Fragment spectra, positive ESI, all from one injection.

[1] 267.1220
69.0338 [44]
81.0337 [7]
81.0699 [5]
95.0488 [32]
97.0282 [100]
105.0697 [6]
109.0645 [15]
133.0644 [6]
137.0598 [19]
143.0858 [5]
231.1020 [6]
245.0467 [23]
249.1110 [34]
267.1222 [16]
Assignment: Composition C14H19O5+; not identified further. RT = 207 s.
Fragment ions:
- 69.0338 = C4H5O+
- 81.0337 = C5H5O+
- 81.0699 = C6H9+
- 95.0488 = C6H7O+
- 97.0282 = C5H5O2+
- 105.0697 = C8H9+
- 109.0645 = C7H9O+
- 133.0644 = C9H9O+
- 137.0598 = C8H9O2+
- 143.0858 = C11H11+
- 231.1020 = C14H15O3+ (loss of 2 H2O)
- 249.1110 = C14H17O4+ (loss of H2O)
- 267.1222 = C14H19O5+ (precursor)

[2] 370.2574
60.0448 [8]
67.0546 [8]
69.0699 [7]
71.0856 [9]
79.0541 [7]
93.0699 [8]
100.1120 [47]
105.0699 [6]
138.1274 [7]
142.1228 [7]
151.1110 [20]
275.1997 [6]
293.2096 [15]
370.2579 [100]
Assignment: Composition C20H36NO5+; not identified further. RT = 312 s.
Fragment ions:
- 60.0448 = C2H6NO+
- 67.0546 = C5H7+
- 69.0699 = C5H9+
- 71.0856 = C5H11+
- 79.0541 = C6H7+
- 93.0699 = C7H9+
- 100.1120 = C6H14N+
- 105.0699 = C8H9+
- 138.1274 = C9H16N+
- 142.1228 = C8H16NO+
- 151.1110 = C10H15O+
- 275.1997 = C18H27O2+ (loss of C2H9NO3)
- 293.2096 = C18H29O3+ (loss of C2H7NO2)
- 370.2579 = C20H36NO5+ (precursor)

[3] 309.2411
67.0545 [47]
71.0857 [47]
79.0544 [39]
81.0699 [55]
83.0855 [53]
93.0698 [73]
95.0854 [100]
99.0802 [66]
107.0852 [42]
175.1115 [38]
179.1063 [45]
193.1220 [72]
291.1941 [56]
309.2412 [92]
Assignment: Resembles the [M+H-H2O]+ spectrum of FA 18:2 (m/z 263.2369); the precursor differs by +CH2O2. That gives C19H33O3+. The link is tentative. RT = 345 s.
Fragment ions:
- 67.0545 = C5H7+
- 71.0857 = C5H11+
- 79.0544 = C6H7+
- 81.0699 = C6H9+
- 83.0855 = C6H11+
- 93.0698 = C7H9+
- 95.0854 = C7H11+
- 99.0802 = C6H11O+
- 107.0852 = C8H11+
- 179.1063 = C11H15O2+
- 193.1220 = C12H17O2+
- 309.2412 = C19H33O3+ (precursor)

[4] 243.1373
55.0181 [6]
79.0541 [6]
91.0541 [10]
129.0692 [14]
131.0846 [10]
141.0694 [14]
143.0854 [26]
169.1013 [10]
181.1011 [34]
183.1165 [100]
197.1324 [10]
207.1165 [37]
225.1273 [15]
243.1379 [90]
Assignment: Composition C16H19O2+; not identified further. RT = 312 s.
Fragment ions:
- 55.0181 = C3H3O+
- 79.0541 = C6H7+
- 91.0541 = C7H7+
- 129.0692 = C10H9+
- 131.0846 = C10H11+
- 141.0694 = C11H9+
- 143.0854 = C11H11+
- 169.1013 = C13H13+ (loss of C3H6O2)
- 181.1011 = C14H13+ (loss of C2H6O2)
- 183.1165 = C14H15+ (loss of C2H4O2)
- 197.1324 = C15H17+ (loss of CH2O2)
- 207.1165 = C16H15+ (loss of 2 H2O)
- 225.1273 = C16H17O+ (loss of H2O)
- 243.1379 = C16H19O2+ (precursor)

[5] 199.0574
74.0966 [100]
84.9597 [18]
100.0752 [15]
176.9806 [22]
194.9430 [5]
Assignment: No confident match or formula. RT = 55 s

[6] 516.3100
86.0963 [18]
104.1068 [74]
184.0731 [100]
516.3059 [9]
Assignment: Ion C26H47NO7P+, likely [M+H]+ of C26H46NO7P; structure open. Likely class: Glycerophospholipids. RT = 274 s.
Fragment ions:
- 86.0963 = C5H12N+
- 104.1068 = C5H14NO+
- 184.0731 = C5H15NO4P+
- 516.3059 = C26H47NO7P+ (precursor)

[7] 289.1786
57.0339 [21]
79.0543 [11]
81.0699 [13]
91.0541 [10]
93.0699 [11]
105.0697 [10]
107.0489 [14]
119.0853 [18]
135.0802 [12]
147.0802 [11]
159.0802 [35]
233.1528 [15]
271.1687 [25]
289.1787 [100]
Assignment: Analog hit: FA 18:4;O | [M+H-H2O]+ | delta +13.9793 | +O -H2. That gives C18H25O3+. Treat the relationship as a lead only. RT = 293 s.
Fragment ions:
- 57.0339 = C3H5O+
- 79.0543 = C6H7+
- 81.0699 = C6H9+
- 91.0541 = C7H7+
- 93.0699 = C7H9+
- 105.0697 = C8H9+
- 107.0489 = C7H7O+
- 119.0853 = C9H11+
- 135.0802 = C9H11O+
- 147.0802 = C10H11O+
- 159.0802 = C11H11O+
- 233.1528 = C15H21O2+ (loss of C3H4O)
- 271.1687 = C18H23O2+ (loss of H2O)
- 289.1787 = C18H25O3+ (precursor)

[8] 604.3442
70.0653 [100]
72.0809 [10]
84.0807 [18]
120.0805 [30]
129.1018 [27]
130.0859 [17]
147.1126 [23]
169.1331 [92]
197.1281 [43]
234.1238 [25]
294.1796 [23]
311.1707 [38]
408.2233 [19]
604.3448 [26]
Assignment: Ion C29H46N7O7+, likely [M+H]+ of C29H45N7O7; structure open. Likely class: Polypeptides. RT = 154 s.
Candidates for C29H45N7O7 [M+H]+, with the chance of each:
- CC(C)C(NC(=O)C1CCCN1)C(=O)NC(CC(N)=O)C(=O)NC(Cc1ccccc1)C(=O)NC(CCCCN)C(=O)O (in silico), p=19%
- other, p=81%
Fragment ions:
- 70.0653 = C4H8N+
- 72.0809 = C4H10N+
- 84.0807 = C5H10N+
- 120.0805 = C8H10N+
- 129.1018 = C6H13N2O+
- 130.0859 = C6H12NO2+
- 147.1126 = C6H15N2O2+
- 169.1331 = C9H17N2O+
- 197.1281 = C10H17N2O2+
- 234.1238 = C12H16N3O2+
- 311.1707 = C14H23N4O4+
- 408.2233 = C19H30N5O5+
- 604.3448 = C29H46N7O7+ (precursor)

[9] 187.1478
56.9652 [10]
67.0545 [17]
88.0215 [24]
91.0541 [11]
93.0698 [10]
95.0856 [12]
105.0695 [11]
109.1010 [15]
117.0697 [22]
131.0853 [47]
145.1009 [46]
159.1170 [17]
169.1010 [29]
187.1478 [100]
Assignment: Composition C14H19+; not identified further. RT = 363 s.
Fragment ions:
- 67.0545 = C5H7+
- 91.0541 = C7H7+ (loss of C7H12)
- 93.0698 = C7H9+ (loss of C7H10)
- 95.0856 = C7H11+ (loss of C7H8)
- 105.0695 = C8H9+ (loss of C6H10)
- 109.1010 = C8H13+ (loss of C6H6)
- 117.0697 = C9H9+ (loss of C5H10)
- 131.0853 = C10H11+ (loss of C4H8)
- 145.1009 = C11H13+ (loss of C3H6)
- 159.1170 = C12H15+ (loss of C2H4)
- 187.1478 = C14H19+ (precursor)

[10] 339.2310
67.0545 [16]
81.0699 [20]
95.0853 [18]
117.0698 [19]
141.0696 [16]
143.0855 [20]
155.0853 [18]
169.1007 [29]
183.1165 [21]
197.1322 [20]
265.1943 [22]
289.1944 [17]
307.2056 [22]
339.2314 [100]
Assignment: Composition C23H31O2+; not identified further. RT = 353 s.
Fragment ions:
- 67.0545 = C5H7+
- 81.0699 = C6H9+
- 95.0853 = C7H11+
- 117.0698 = C9H9+
- 141.0696 = C11H9+
- 143.0855 = C11H11+
- 155.0853 = C12H11+
- 169.1007 = C13H13+
- 183.1165 = C14H15+
- 197.1322 = C15H17+
- 265.1943 = C20H25+ (loss of C3H6O2)
- 289.1944 = C22H25+ (loss of CH6O2)
- 307.2056 = C22H27O+ (loss of CH4O)
- 339.2314 = C23H31O2+ (precursor)

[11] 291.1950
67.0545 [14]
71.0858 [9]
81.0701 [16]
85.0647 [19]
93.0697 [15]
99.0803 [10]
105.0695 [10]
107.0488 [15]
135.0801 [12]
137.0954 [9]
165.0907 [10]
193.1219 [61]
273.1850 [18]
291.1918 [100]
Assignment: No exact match. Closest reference: FA 18:3;O ([M+H-H2O]+ 277.2162), shifted by +13.9793 (+O -H2). Ion formula C18H27O3+. The link is tentative. RT = 331 s.
Fragment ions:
- 67.0545 = C5H7+
- 71.0858 = C5H11+
- 81.0701 = C6H9+
- 85.0647 = C5H9O+
- 93.0697 = C7H9+
- 99.0803 = C6H11O+
- 105.0695 = C8H9+
- 107.0488 = C7H7O+
- 135.0801 = C9H11O+
- 137.0954 = C9H13O+
- 165.0907 = C10H13O2+
- 193.1219 = C12H17O2+ (loss of C6H10O)
- 273.1850 = C18H25O2+ (loss of H2O)
- 291.1918 = C18H27O3+ (precursor)

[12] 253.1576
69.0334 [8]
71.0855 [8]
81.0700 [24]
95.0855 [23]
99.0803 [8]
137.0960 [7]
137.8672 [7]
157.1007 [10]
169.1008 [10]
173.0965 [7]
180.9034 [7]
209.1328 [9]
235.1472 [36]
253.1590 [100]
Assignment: Tentative composition C18H21O+. RT = 394 s.
Fragment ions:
- 69.0334 = C4H5O+
- 71.0855 = C5H11+
- 81.0700 = C6H9+
- 95.0855 = C7H11+
- 99.0803 = C6H11O+
- 137.0960 = C9H13O+
- 157.1007 = C12H13+ (loss of C6H8O)
- 169.1008 = C13H13+ (loss of C5H8O)
- 173.0965 = C12H13O+ (loss of C6H8)
- 209.1328 = C16H17+ (loss of C2H4O)
- 235.1472 = C18H19+ (loss of H2O)
- 253.1590 = C18H21O+ (precursor)

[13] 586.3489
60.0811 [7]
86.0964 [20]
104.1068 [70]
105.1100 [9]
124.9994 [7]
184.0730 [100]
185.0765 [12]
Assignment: Lipid PC 22:4 (C30H52NO8P, [M+H]+); chains and positions are not fixed. RT = 310 s.
Fragment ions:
- 60.0811 = C3H10N+
- 86.0964 = C5H12N+
- 104.1068 = C5H14NO+
- 124.9994 = C2H6O4P+
- 184.0730 = C5H15NO4P+

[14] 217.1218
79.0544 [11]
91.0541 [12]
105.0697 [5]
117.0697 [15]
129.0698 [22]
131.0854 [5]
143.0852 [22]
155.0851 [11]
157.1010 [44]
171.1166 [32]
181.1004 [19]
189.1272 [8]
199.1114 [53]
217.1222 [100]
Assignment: Composition C14H17O2+; not identified further. RT = 286 s.
Fragment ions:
- 79.0544 = C6H7+
- 91.0541 = C7H7+
- 105.0697 = C8H9+
- 117.0697 = C9H9+
- 129.0698 = C10H9+ (loss of C4H8O2)
- 131.0854 = C10H11+ (loss of C4H6O2)
- 143.0852 = C11H11+ (loss of C3H6O2)
- 155.0851 = C12H11+ (loss of C2H6O2)
- 157.1010 = C12H13+ (loss of C2H4O2)
- 171.1166 = C13H15+ (loss of CH2O2)
- 181.1004 = C14H13+ (loss of 2 H2O)
- 189.1272 = C13H17O+ (loss of CO)
- 199.1114 = C14H15O+ (loss of H2O)
- 217.1222 = C14H17O2+ (precursor)

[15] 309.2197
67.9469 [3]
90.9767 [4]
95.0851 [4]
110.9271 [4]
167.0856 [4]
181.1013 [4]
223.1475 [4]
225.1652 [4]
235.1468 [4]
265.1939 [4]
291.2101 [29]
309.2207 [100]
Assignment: Level 4: C22H29O+. RT = 439 s.
Fragment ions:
- 95.0851 = C7H11+
- 167.0856 = C13H11+
- 181.1013 = C14H13+
- 223.1475 = C17H19+ (loss of C5H10O)
- 235.1468 = C18H19+ (loss of C4H10O)
- 265.1939 = C20H25+ (loss of C2H4O)
- 291.2101 = C22H27+ (loss of H2O)
- 309.2207 = C22H29O+ (precursor)

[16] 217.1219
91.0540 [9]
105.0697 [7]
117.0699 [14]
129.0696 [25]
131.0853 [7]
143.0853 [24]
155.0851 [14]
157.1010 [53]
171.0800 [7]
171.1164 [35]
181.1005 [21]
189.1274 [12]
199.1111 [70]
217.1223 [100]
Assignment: Composition C14H17O2+; not identified further. RT = 318 s.
Fragment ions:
- 91.0540 = C7H7+
- 105.0697 = C8H9+
- 117.0699 = C9H9+
- 129.0696 = C10H9+ (loss of C4H8O2)
- 131.0853 = C10H11+ (loss of C4H6O2)
- 143.0853 = C11H11+ (loss of C3H6O2)
- 155.0851 = C12H11+ (loss of C2H6O2)
- 157.1010 = C12H13+ (loss of C2H4O2)
- 171.0800 = C12H11O+ (loss of C2H6O)
- 171.1164 = C13H15+ (loss of CH2O2)
- 181.1005 = C14H13+ (loss of 2 H2O)
- 189.1274 = C13H17O+ (loss of CO)
- 199.1111 = C14H15O+ (loss of H2O)
- 217.1223 = C14H17O2+ (precursor)

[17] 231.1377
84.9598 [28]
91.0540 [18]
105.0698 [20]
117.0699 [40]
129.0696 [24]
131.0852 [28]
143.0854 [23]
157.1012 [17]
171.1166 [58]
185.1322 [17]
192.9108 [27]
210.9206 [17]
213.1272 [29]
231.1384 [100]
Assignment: Composition C15H19O2+; not identified further. RT = 360 s.
Fragment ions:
- 91.0540 = C7H7+
- 105.0698 = C8H9+
- 117.0699 = C9H9+
- 129.0696 = C10H9+
- 131.0852 = C10H11+
- 143.0854 = C11H11+ (loss of C4H8O2)
- 157.1012 = C12H13+ (loss of C3H6O2)
- 171.1166 = C13H15+ (loss of C2H4O2)
- 185.1322 = C14H17+ (loss of CH2O2)
- 213.1272 = C15H17O+ (loss of H2O)
- 231.1384 = C15H19O2+ (precursor)

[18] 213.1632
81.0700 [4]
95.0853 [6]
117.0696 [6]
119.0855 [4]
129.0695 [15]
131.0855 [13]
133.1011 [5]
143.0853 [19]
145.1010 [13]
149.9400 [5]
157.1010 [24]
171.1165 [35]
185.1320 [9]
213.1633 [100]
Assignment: Composition C16H21+; not identified further. RT = 389 s.
Fragment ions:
- 81.0700 = C6H9+
- 95.0853 = C7H11+
- 117.0696 = C9H9+ (loss of C7H12)
- 119.0855 = C9H11+ (loss of C7H10)
- 129.0695 = C10H9+ (loss of C6H12)
- 131.0855 = C10H11+ (loss of C6H10)
- 133.1011 = C10H13+ (loss of C6H8)
- 143.0853 = C11H11+ (loss of C5H10)
- 145.1010 = C11H13+ (loss of C5H8)
- 157.1010 = C12H13+ (loss of C4H8)
- 171.1165 = C13H15+ (loss of C3H6)
- 185.1320 = C14H17+ (loss of C2H4)
- 213.1633 = C16H21+ (precursor)

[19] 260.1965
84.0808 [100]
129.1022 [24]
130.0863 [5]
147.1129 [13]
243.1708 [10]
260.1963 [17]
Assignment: Level 2: H-Lys-Leu-OH | C12H25N3O3 | [M+H]+ | O=C(O)C(CC(C)C)NC(=O)C(N)CCCCN Regioisomers cannot be ruled out by MS2. Compound class: Carboxylic acids and derivatives. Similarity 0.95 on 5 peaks. RT = 76 s.
Fragment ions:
- 84.0808 = C5H10N+
- 129.1022 = C6H13N2O+
- 130.0863 = C6H12NO2+
- 147.1129 = C6H15N2O2+
- 243.1708 = C12H23N2O3+ (loss of NH3)
- 260.1963 = C12H26N3O3+ (precursor)

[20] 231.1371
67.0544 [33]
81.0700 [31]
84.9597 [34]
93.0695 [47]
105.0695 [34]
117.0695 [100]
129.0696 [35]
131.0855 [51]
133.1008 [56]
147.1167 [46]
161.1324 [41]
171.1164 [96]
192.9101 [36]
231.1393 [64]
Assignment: Composition C15H19O2+; not identified further. RT = 399 s.
Fragment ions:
- 67.0544 = C5H7+
- 81.0700 = C6H9+
- 93.0695 = C7H9+
- 105.0695 = C8H9+
- 117.0695 = C9H9+
- 129.0696 = C10H9+
- 131.0855 = C10H11+
- 133.1008 = C10H13+ (loss of C5H6O2)
- 147.1167 = C11H15+ (loss of C4H4O2)
- 161.1324 = C12H17+ (loss of C3H2O2)
- 171.1164 = C13H15+ (loss of C2H4O2)
- 231.1393 = C15H19O2+ (precursor)

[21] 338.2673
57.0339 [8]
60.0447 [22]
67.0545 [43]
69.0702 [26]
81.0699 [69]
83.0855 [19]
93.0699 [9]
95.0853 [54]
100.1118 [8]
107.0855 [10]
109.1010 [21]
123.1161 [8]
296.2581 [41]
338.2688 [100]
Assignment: Composition C20H36NO3+; not identified further. RT = 411 s.
Fragment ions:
- 57.0339 = C3H5O+
- 60.0447 = C2H6NO+
- 67.0545 = C5H7+
- 69.0702 = C5H9+
- 81.0699 = C6H9+
- 83.0855 = C6H11+
- 93.0699 = C7H9+
- 95.0853 = C7H11+
- 100.1118 = C6H14N+
- 107.0855 = C8H11+
- 109.1010 = C8H13+
- 123.1161 = C9H15+
- 296.2581 = C18H34NO2+ (loss of C2H2O)
- 338.2688 = C20H36NO3+ (precursor)

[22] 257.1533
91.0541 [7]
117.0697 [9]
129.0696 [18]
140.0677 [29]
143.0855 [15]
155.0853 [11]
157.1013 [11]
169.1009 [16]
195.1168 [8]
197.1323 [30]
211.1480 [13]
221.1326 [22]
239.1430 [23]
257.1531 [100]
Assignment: Composition C17H21O2+; not identified further. RT = 330 s.
Fragment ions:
- 91.0541 = C7H7+
- 117.0697 = C9H9+
- 129.0696 = C10H9+
- 143.0855 = C11H11+
- 155.0853 = C12H11+
- 157.1013 = C12H13+
- 169.1009 = C13H13+ (loss of C4H8O2)
- 195.1168 = C15H15+ (loss of C2H6O2)
- 197.1323 = C15H17+ (loss of C2H4O2)
- 211.1480 = C16H19+ (loss of CH2O2)
- 221.1326 = C17H17+ (loss of 2 H2O)
- 239.1430 = C17H19O+ (loss of H2O)
- 257.1531 = C17H21O2+ (precursor)

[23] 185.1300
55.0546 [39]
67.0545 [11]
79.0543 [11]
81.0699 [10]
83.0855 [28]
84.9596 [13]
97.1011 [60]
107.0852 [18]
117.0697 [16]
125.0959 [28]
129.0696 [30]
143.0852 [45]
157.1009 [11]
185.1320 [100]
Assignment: Composition C14H17+; not identified further. RT = 394 s.
Fragment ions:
- 55.0546 = C4H7+
- 67.0545 = C5H7+
- 79.0543 = C6H7+
- 81.0699 = C6H9+
- 83.0855 = C6H11+
- 97.1011 = C7H13+ (loss of C7H4)
- 107.0852 = C8H11+ (loss of C6H6)
- 117.0697 = C9H9+ (loss of C5H8)
- 129.0696 = C10H9+ (loss of C4H8)
- 143.0852 = C11H11+ (loss of C3H6)
- 157.1009 = C12H13+ (loss of C2H4)
- 185.1320 = C14H17+ (precursor)

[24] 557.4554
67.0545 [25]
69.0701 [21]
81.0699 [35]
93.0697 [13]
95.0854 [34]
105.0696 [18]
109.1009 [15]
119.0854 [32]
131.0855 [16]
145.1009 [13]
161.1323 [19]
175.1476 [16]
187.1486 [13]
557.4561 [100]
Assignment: Composition C36H61O4+; not identified further. Likely class: Fatty Acyls. RT = 381 s.
Fragment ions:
- 67.0545 = C5H7+
- 69.0701 = C5H9+
- 81.0699 = C6H9+
- 93.0697 = C7H9+
- 95.0854 = C7H11+
- 105.0696 = C8H9+
- 109.1009 = C8H13+
- 119.0854 = C9H11+
- 131.0855 = C10H11+
- 145.1009 = C11H13+
- 161.1323 = C12H17+
- 175.1476 = C13H19+
- 187.1486 = C14H19+
- 557.4561 = C36H61O4+ (precursor)

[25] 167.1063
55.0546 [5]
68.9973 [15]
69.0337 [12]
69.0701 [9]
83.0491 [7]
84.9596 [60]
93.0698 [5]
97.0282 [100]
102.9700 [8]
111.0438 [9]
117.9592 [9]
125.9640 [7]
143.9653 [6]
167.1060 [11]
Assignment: Composition C10H15O2+; not identified further. RT = 413 s.
Fragment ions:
- 55.0546 = C4H7+
- 68.9973 = C3HO2+ (loss of C7H14)
- 69.0337 = C4H5O+ (loss of C6H10O)
- 69.0701 = C5H9+ (loss of C5H6O2)
- 83.0491 = C5H7O+ (loss of C5H8O)
- 93.0698 = C7H9+ (loss of C3H6O2)
- 97.0282 = C5H5O2+ (loss of C5H10)
- 111.0438 = C6H7O2+ (loss of C4H8)
- 167.1060 = C10H15O2+ (precursor)

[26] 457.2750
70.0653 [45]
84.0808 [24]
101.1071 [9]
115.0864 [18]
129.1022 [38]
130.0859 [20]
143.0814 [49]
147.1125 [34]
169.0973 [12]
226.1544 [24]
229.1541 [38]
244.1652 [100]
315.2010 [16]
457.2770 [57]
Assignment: Ion C20H37N6O6+, likely [M+H]+ of C20H36N6O6; structure open. Likely class: Polypeptides. RT = 20 s.
Candidates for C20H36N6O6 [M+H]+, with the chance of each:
- CC(N)C(=O)NC(C)C(=O)NC(C)C(=O)N1CCCC1C(=O)NC(CCCCN)C(=O)O (in silico), p=17%
- other, p=83%
Fragment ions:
- 70.0653 = C4H8N+
- 84.0808 = C5H10N+
- 101.1071 = C5H13N2+
- 115.0864 = C5H11N2O+
- 129.1022 = C6H13N2O+
- 130.0859 = C6H12NO2+
- 143.0814 = C6H11N2O2+
- 147.1125 = C6H15N2O2+
- 169.0973 = C8H13N2O2+
- 226.1544 = C11H20N3O2+
- 229.1541 = C11H21N2O3+
- 244.1652 = C11H22N3O3+
- 315.2010 = C14H27N4O4+
- 457.2770 = C20H37N6O6+ (precursor)

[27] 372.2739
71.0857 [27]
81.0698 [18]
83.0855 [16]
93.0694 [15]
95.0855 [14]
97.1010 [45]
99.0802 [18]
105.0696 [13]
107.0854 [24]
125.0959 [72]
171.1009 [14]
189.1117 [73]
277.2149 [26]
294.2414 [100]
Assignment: Composition C20H38NO5+; not identified further. RT = 247 s.
Fragment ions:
- 71.0857 = C5H11+
- 81.0698 = C6H9+
- 83.0855 = C6H11+
- 93.0694 = C7H9+
- 95.0855 = C7H11+
- 97.1010 = C7H13+
- 99.0802 = C6H11O+
- 105.0696 = C8H9+
- 107.0854 = C8H11+
- 125.0959 = C8H13O+
- 171.1009 = C9H15O3+
- 189.1117 = C9H17O4+
- 277.2149 = C18H29O2+ (loss of C2H9NO3)
- 294.2414 = C18H32NO2+ (loss of C2H6O3)

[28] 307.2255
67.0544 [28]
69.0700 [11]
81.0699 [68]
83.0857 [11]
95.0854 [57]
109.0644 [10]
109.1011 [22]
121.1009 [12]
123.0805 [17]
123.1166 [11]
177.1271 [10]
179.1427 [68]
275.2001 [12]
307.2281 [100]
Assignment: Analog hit: FA 17:2;O | [M+H-H2O]+ | delta +42.0106 | +C2H2O. That gives C19H31O3+. The link is tentative. RT = 408 s.
Fragment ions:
- 67.0544 = C5H7+
- 69.0700 = C5H9+
- 81.0699 = C6H9+
- 83.0857 = C6H11+
- 95.0854 = C7H11+
- 109.0644 = C7H9O+
- 109.1011 = C8H13+
- 121.1009 = C9H13+
- 123.0805 = C8H11O+
- 123.1166 = C9H15+
- 177.1271 = C12H17O+
- 179.1427 = C12H19O+
- 307.2281 = C19H31O3+ (precursor)

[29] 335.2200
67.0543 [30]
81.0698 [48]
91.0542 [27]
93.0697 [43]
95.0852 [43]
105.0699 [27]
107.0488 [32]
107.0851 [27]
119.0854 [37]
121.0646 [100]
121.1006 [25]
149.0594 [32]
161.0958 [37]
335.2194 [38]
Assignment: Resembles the [M+H]+ spectrum of 5-(1,2,4a,5-tetramethyl-7-oxo-3,4,8,8a-tetrahydro-2H-naphthalen-1-yl)-3-methylpentanoic acid (CC1=CC(=O)CC2C1(C)CCC(C)C2(C)CCC(C)CC(=O)O, m/z 321.2424); the precursor differs by +O -H2. So [M+H]+ of C20H30O4. The formula is firmer than the structure. RT = 307 s.
Fragment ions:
- 67.0543 = C5H7+
- 81.0698 = C6H9+
- 91.0542 = C7H7+
- 93.0697 = C7H9+
- 95.0852 = C7H11+
- 105.0699 = C8H9+
- 107.0488 = C7H7O+
- 107.0851 = C8H11+
- 119.0854 = C9H11+
- 121.0646 = C8H9O+
- 121.1006 = C9H13+
- 149.0594 = C9H9O2+
- 161.0958 = C11H13O+
- 335.2194 = C20H31O4+ (precursor)

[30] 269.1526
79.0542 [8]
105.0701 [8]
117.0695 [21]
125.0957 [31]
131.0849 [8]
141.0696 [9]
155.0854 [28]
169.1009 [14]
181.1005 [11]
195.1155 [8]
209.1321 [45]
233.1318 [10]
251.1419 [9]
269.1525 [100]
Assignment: Composition C18H21O2+; not identified further. RT = 330 s.
Fragment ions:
- 79.0542 = C6H7+
- 105.0701 = C8H9+
- 117.0695 = C9H9+
- 125.0957 = C8H13O+
- 131.0849 = C10H11+
- 141.0696 = C11H9+
- 155.0854 = C12H11+
- 169.1009 = C13H13+
- 181.1005 = C14H13+ (loss of C4H8O2)
- 209.1321 = C16H17+ (loss of C2H4O2)
- 233.1318 = C18H17+ (loss of 2 H2O)
- 251.1419 = C18H19O+ (loss of H2O)
- 269.1525 = C18H21O2+ (precursor)

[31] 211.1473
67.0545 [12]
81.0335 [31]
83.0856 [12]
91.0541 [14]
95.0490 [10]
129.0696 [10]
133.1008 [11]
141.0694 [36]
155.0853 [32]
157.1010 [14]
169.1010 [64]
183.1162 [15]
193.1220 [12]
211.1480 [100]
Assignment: Composition C16H19+; not identified further. RT = 316 s.
Fragment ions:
- 67.0545 = C5H7+
- 83.0856 = C6H11+
- 91.0541 = C7H7+
- 129.0696 = C10H9+ (loss of C6H10)
- 133.1008 = C10H13+ (loss of C6H6)
- 141.0694 = C11H9+ (loss of C5H10)
- 155.0853 = C12H11+ (loss of C4H8)
- 157.1010 = C12H13+ (loss of C4H6)
- 169.1010 = C13H13+ (loss of C3H6)
- 183.1162 = C14H15+ (loss of C2H4)
- 211.1480 = C16H19+ (precursor)

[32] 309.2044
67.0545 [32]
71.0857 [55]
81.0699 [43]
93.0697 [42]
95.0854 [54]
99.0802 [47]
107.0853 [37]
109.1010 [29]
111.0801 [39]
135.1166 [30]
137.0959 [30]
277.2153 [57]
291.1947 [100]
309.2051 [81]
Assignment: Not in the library, but it fragments like FA 18:3;O offset by +13.9793 = +O -H2. Ion C18H29O4+, neutral C18H28O4. Treat the relationship as a lead only. RT = 309 s.
Fragment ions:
- 67.0545 = C5H7+
- 71.0857 = C5H11+
- 81.0699 = C6H9+
- 93.0697 = C7H9+
- 95.0854 = C7H11+
- 99.0802 = C6H11O+
- 107.0853 = C8H11+
- 109.1010 = C8H13+
- 111.0801 = C7H11O+
- 135.1166 = C10H15+
- 137.0959 = C9H13O+
- 291.1947 = C18H27O3+ (loss of H2O)
- 309.2051 = C18H29O4+ (precursor)

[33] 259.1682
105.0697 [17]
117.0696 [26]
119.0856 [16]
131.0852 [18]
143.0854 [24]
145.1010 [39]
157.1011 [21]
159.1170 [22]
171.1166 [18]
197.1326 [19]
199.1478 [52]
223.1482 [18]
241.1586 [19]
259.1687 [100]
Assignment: Composition C17H23O2+; not identified further. RT = 316 s.
Fragment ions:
- 105.0697 = C8H9+
- 117.0696 = C9H9+
- 119.0856 = C9H11+
- 131.0852 = C10H11+
- 143.0854 = C11H11+
- 145.1010 = C11H13+
- 157.1011 = C12H13+
- 159.1170 = C12H15+
- 171.1166 = C13H15+ (loss of C4H8O2)
- 197.1326 = C15H17+ (loss of C2H6O2)
- 199.1478 = C15H19+ (loss of C2H4O2)
- 223.1482 = C17H19+ (loss of 2 H2O)
- 241.1586 = C17H21O+ (loss of H2O)
- 259.1687 = C17H23O2+ (precursor)

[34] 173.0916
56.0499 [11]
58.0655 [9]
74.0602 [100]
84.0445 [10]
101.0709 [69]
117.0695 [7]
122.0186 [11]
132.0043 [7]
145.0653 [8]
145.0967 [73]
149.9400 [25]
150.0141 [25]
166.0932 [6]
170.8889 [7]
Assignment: Composition C7H13N2O3+; not identified further. RT = 140 s.
Fragment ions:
- 56.0499 = C3H6N+
- 58.0655 = C3H8N+
- 74.0602 = C3H8NO+ (loss of C4H5NO2)
- 84.0445 = C4H6NO+ (loss of C3H7NO2)
- 101.0709 = C4H9N2O+ (loss of C3H4O2)
- 145.0967 = C6H13N2O2+ (loss of CO)

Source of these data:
Species: Mus musculus
Acquired on: Q Exactive
Preparation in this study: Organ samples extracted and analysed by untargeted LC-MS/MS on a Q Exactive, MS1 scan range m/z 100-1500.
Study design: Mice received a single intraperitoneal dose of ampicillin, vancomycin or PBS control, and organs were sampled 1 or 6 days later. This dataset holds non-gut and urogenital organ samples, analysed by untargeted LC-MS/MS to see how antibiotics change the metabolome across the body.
Sex: female
Material: heart
Data set: ABX 3D Mouse Plates 22-28
Tags: 3DMouse
